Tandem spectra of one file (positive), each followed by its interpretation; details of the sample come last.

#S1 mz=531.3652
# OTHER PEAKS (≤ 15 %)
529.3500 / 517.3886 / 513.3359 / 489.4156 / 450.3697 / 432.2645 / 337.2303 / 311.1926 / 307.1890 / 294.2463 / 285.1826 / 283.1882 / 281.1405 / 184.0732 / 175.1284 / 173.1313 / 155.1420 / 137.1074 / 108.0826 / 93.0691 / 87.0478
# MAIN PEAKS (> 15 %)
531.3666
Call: Unknown. It comes off at 589 s.

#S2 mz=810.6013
# OTHER PEAKS (≤ 15 %)
796.5499 / 778.5358 / 185.0766 / 125.0002 [C2H6O4P+] / 86.0967
# MAIN PEAKS (> 15 %)
810.6005 [C46H85NO8P+ (precursor)] / 184.0735 [C5H15NO4P+]
Call: [M+H]+ of PC 38:4, C46H84NO8P (rule-based lipid annotation). It comes off at 622 s.

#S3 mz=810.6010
# OTHER PEAKS (≤ 15 %)
810.6011 [C46H85NO8P+ (precursor)] / 185.0773 / 125.0001 [C2H6O4P+] / 86.0966
# MAIN PEAKS (> 15 %)
184.0734 [C5H15NO4P+]
Call: Level 3: PC 38:4 | C46H84NO8P | [M+H]+. It comes off at 618 s.

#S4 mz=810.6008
# OTHER PEAKS (≤ 15 %)
810.6025 [C46H85NO8P+ (precursor)] / 185.0765 / 125.0001 [C2H6O4P+] / 86.0968
# MAIN PEAKS (> 15 %)
184.0737 [C5H15NO4P+]
Call: PC 38:4, C46H84NO8P, [M+H]+; phosphatidylcholine by its class-specific fragments. It comes off at 617 s.

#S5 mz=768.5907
# OTHER PEAKS (≤ 15 %)
185.0794
# MAIN PEAKS (> 15 %)
768.5903 [C44H83NO7P+ (precursor)] / 184.0733 [C5H15NO4P+] / 125.0000 [C2H6O4P+]
Call: Lipid: PC O-36:4 (C44H82NO7P, [M+H]+). It comes off at 591 s.

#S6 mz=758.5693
# OTHER PEAKS (≤ 15 %)
185.0765 / 124.9992 [C2H6O4P+] / 86.0962
# MAIN PEAKS (> 15 %)
758.5744 [C42H81NO8P+ (precursor)] / 184.0738 [C5H15NO4P+]
Call: [M+H]+ of PC 34:2, C42H80NO8P (rule-based lipid annotation). Sum composition; the individual chains are not resolved. It comes off at 615 s.

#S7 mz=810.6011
# OTHER PEAKS (≤ 15 %)
808.5897 / 185.0763 / 124.9994 [C2H6O4P+] / 86.0960
# MAIN PEAKS (> 15 %)
810.5994 [C46H85NO8P+ (precursor)] / 184.0735 [C5H15NO4P+]
Call: Lipid: PC 38:4 (C46H84NO8P, [M+H]+). It comes off at 615 s.

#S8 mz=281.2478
# MAIN PEAKS (> 15 %)
263.2379 [C18H31O+ loss of H2O] / 245.2263 [C18H29+ loss of 2 H2O] / 221.2252 / 179.1430 [C12H19O+] / 175.1477 / 165.1278 [C11H17O+] / 163.1483 [C12H19+] / 161.1332 / 149.1327 [C11H17+] / 147.1162 [C11H15+] / 135.1168 [C10H15+] / 133.1015 [C10H13+] / 125.1325 [C9H17+] / 123.1171 [C9H15+] / 121.1014 [C9H13+] / 119.0854 [C9H11+] / 111.1170 [C8H15+] / 109.1015 [C8H13+] / 97.1011 [C7H13+] / 95.0853 [C7H11+] / 83.0858 [C6H11+] / 81.0696 [C6H9+]
Call: The ion is C18H33O2+. Likely class: Fatty Acyls. It comes off at 606 s.

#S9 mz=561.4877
# OTHER PEAKS (≤ 15 %)
281.2480 [C18H33O2+] / 246.2297 / 179.1432 [C12H19O+] / 175.1490 [C13H19+] / 165.1270 [C11H17O+] / 147.1174 [C11H15+] / 135.1169 [C10H15+] / 123.1161 [C9H15+] / 109.1005 [C8H13+] / 104.1074 / 81.0693 [C6H9+]
# MAIN PEAKS (> 15 %)
561.4898 [C36H65O4+ (precursor)] / 559.3970 / 543.4773 [C36H63O3+ loss of H2O] / 264.2420 / 263.2377 [C18H31O+] / 245.2275 / 125.1334 [C9H17+] / 111.1164 [C8H15+] / 97.1011 [C7H13+] / 95.0853 [C7H11+] / 83.0856 [C6H11+]
Call: The ion is C36H65O4+. Likely class: Fatty Acyls. It comes off at 606 s.

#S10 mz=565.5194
# OTHER PEAKS (≤ 15 %)
547.5090 [C36H67O3+ loss of H2O] / 530.5002 / 284.2654 / 199.1694 [C12H23O2+] / 177.1633 [C13H21+] / 149.1324 [C11H17+] / 139.1116 [C9H15O+] / 135.1168 [C10H15+] / 123.1168 [C9H15+] / 121.1010 [C9H13+] / 111.1168 [C8H15+] / 97.1013 [C7H13+] / 95.0854 [C7H11+] / 83.0852 [C6H11+] / 81.0695 [C6H9+]
# MAIN PEAKS (> 15 %)
563.4265 / 562.4153 / 529.4968 [C36H65O2+ loss of 2 H2O] / 283.2642 [C18H35O2+] / 266.2575 / 265.2532 [C18H33O+] / 247.2433
Call: The ion is C36H69O4+. Likely class: Fatty Acyls. It comes off at 643 s.

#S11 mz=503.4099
# OTHER PEAKS (≤ 15 %)
501.2507 / 467.3880 [C32H51O2+ loss of 2 H2O] / 449.3793 [C32H49O+ loss of 3 H2O] / 393.2971 / 371.2972 / 341.2840 [C24H37O+] / 291.2356 / 233.2250 / 229.1904 / 205.1962 / 203.1802 [C15H23+] / 189.1705 / 157.1025 / 149.1335 [C11H17+]
# MAIN PEAKS (> 15 %)
503.4110 [C32H55O4+ (precursor)] / 501.3958 / 501.3636 / 485.3994 [C32H53O3+ loss of H2O] / 121.1024 / 109.1015 [C8H13+] / 96.0891 / 95.0852 [C7H11+]
Call: The ion is C32H55O4+. It comes off at 602 s.

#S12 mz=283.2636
# MAIN PEAKS (> 15 %)
266.2552 / 265.2533 [C18H33O+ loss of H2O] / 247.2422 [C18H31+ loss of 2 H2O] / 191.1789 / 181.1584 [C12H21O+] / 177.1648 / 167.1426 [C11H19O+] / 163.1483 / 149.1335 [C11H17+] / 139.1115 [C9H15O+] / 135.1164 [C10H15+] / 125.0969 [C8H13O+] / 121.1007 [C9H13+] / 111.1173 [C8H15+] / 111.0795 / 109.1010 [C8H13+] / 97.1012 [C7H13+] / 97.0648 [C6H9O+] / 95.0853 [C7H11+] / 85.1014 [C6H13+] / 83.0858 [C6H11+] / 81.0700 [C6H9+]
Call: The ion is C18H35O2+. It comes off at 643 s.

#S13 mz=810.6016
# OTHER PEAKS (≤ 15 %)
185.0769 / 124.9993 [C2H6O4P+] / 86.0963
# MAIN PEAKS (> 15 %)
810.6044 [C46H85NO8P+ (precursor)] / 184.0737 [C5H15NO4P+]
Call: PC 38:4, C46H84NO8P, [M+H]+; phosphatidylcholine by its class-specific fragments. It comes off at 621 s.

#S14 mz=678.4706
# OTHER PEAKS (≤ 15 %)
185.0775 / 125.0000 [C2H6O4P+] / 86.0979
# MAIN PEAKS (> 15 %)
678.4726 [C35H69NO9P+ (precursor)] / 184.0736 [C5H15NO4P+]
Call: The ion is C35H69NO9P+. Likely class: Glycerophospholipids. It comes off at 611 s.

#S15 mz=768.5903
# OTHER PEAKS (≤ 15 %)
185.0748 / 124.9996 [C2H6O4P+] / 86.0960 [C5H12N+]
# MAIN PEAKS (> 15 %)
768.5926 [C44H83NO7P+ (precursor)] / 184.0732 [C5H15NO4P+]
Call: Lipid: PC O-36:4 (C44H82NO7P, [M+H]+). It comes off at 592 s.

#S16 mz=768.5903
# OTHER PEAKS (≤ 15 %)
185.0777 / 125.0004 [C2H6O4P+] / 86.0969
# MAIN PEAKS (> 15 %)
768.5945 [C44H83NO7P+ (precursor)] / 184.0741 [C5H15NO4P+]
Call: [M+H]+ of PC O-36:4, C44H82NO7P (rule-based lipid annotation). It comes off at 629 s.

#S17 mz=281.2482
# MAIN PEAKS (> 15 %)
264.2413 / 263.2375 [C18H31O+ loss of H2O] / 245.2302 / 193.1605 / 183.1365 / 179.1443 / 175.1471 / 163.1494 / 161.1320 / 149.1328 [C11H17+] / 135.1155 / 133.1012 [C10H13+] / 129.0930 / 125.1312 / 123.1178 [C9H15+] / 111.1167 [C8H15+] / 111.0809 [C7H11O+] / 107.0835 / 97.1003 [C7H13+] / 95.0855 [C7H11+] / 83.0839 / 81.0694 [C6H9+]
Call: The ion is C18H33O2+. Likely class: Fatty Acyls. It comes off at 602 s.

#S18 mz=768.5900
# OTHER PEAKS (≤ 15 %)
185.0760 / 125.0000 [C2H6O4P+] / 86.0952
# MAIN PEAKS (> 15 %)
768.5899 [C44H83NO7P+ (precursor)] / 184.0735 [C5H15NO4P+]
Call: ether phosphatidylcholine; PC O-36:4; C44H82NO7P; [M+H]+. It comes off at 597 s.

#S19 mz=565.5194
# OTHER PEAKS (≤ 15 %)
563.4270 / 562.4168 / 547.5097 [C36H67O3+ loss of H2O] / 530.5053 / 529.4985 [C36H65O2+ loss of 2 H2O] / 284.2661 / 248.2464 / 171.1383 [C10H19O2+] / 163.1478 [C12H19+] / 153.1281 [C10H17O+] / 149.1326 [C11H17+] / 139.1117 [C9H15O+] / 135.1163 [C10H15+] / 121.1008 [C9H13+] / 97.1013 [C7H13+] / 95.0857 [C7H11+] / 83.0856 [C6H11+] / 81.0703 [C6H9+]
# MAIN PEAKS (> 15 %)
283.2636 [C18H35O2+] / 266.2574 / 265.2533 [C18H33O+] / 247.2423 [C18H31+]
Call: The ion is C36H69O4+. Likely class: Fatty Acyls. It comes off at 644 s.

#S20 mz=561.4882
# OTHER PEAKS (≤ 15 %)
281.2460 / 149.1328 [C11H17+] / 147.1178 [C11H15+] / 123.1164 [C9H15+] / 109.1015 [C8H13+] / 81.0693 [C6H9+]
# MAIN PEAKS (> 15 %)
561.4898 [C36H65O4+ (precursor)] / 559.3973 / 543.4759 [C36H63O3+ loss of H2O] / 264.2404 / 263.2378 [C18H31O+] / 245.2268 [C18H29+] / 193.1587 [C13H21O+] / 179.1444 / 161.1324 [C12H17+] / 133.1010 [C10H13+] / 125.1328 [C9H17+] / 111.1167 [C8H15+] / 104.1069 / 97.1010 [C7H13+] / 95.0857 [C7H11+] / 83.0855 [C6H11+]
Call: The ion is C36H65O4+. Likely class: Fatty Acyls. It comes off at 607 s.

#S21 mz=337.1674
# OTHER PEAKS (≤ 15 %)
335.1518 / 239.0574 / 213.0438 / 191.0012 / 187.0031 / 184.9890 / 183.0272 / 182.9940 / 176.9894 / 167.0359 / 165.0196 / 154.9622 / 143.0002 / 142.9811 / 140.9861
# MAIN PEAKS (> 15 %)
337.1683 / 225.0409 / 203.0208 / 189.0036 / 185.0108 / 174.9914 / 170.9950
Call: Unassigned. It comes off at 607 s.

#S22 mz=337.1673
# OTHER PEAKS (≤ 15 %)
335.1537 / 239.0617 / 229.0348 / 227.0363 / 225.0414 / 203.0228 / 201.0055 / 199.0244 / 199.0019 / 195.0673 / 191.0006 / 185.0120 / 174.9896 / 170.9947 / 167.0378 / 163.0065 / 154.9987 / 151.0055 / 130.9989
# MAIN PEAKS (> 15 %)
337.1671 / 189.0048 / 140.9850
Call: Unknown. It comes off at 606 s.

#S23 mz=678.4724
# OTHER PEAKS (≤ 15 %)
337.1799 / 185.0771 / 125.0014 / 86.0971
# MAIN PEAKS (> 15 %)
678.4747 [C35H69NO9P+ (precursor)] / 184.0738 [C5H15NO4P+]
Call: The ion is C35H69NO9P+. Likely class: Glycerophospholipids. It comes off at 609 s.

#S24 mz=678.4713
# OTHER PEAKS (≤ 15 %)
185.0782 / 125.0015
# MAIN PEAKS (> 15 %)
678.4697 [C35H69NO9P+ (precursor)] / 184.0731 [C5H15NO4P+]
Call: The ion is C35H69NO9P+. Likely class: Glycerophospholipids. It comes off at 610 s.

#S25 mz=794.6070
# OTHER PEAKS (≤ 15 %)
185.0773 / 124.9995 [C2H6O4P+] / 86.0967
# MAIN PEAKS (> 15 %)
794.6067 [C46H85NO7P+ (precursor)] / 184.0734 [C5H15NO4P+]
Call: Lipid: PC O-38:5 (C46H84NO7P, [M+H]+). It comes off at 630 s.

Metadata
Source: Homo sapiens
Acquired on: maXis 4G
Preparation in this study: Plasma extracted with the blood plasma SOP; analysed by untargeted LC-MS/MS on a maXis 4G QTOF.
Material: blood plasma
Clinical group: healthy
Data set: Nobel twin study blood plasma
Keywords: blood, serum, twins, NAFLD, Cirrhosis
Accession: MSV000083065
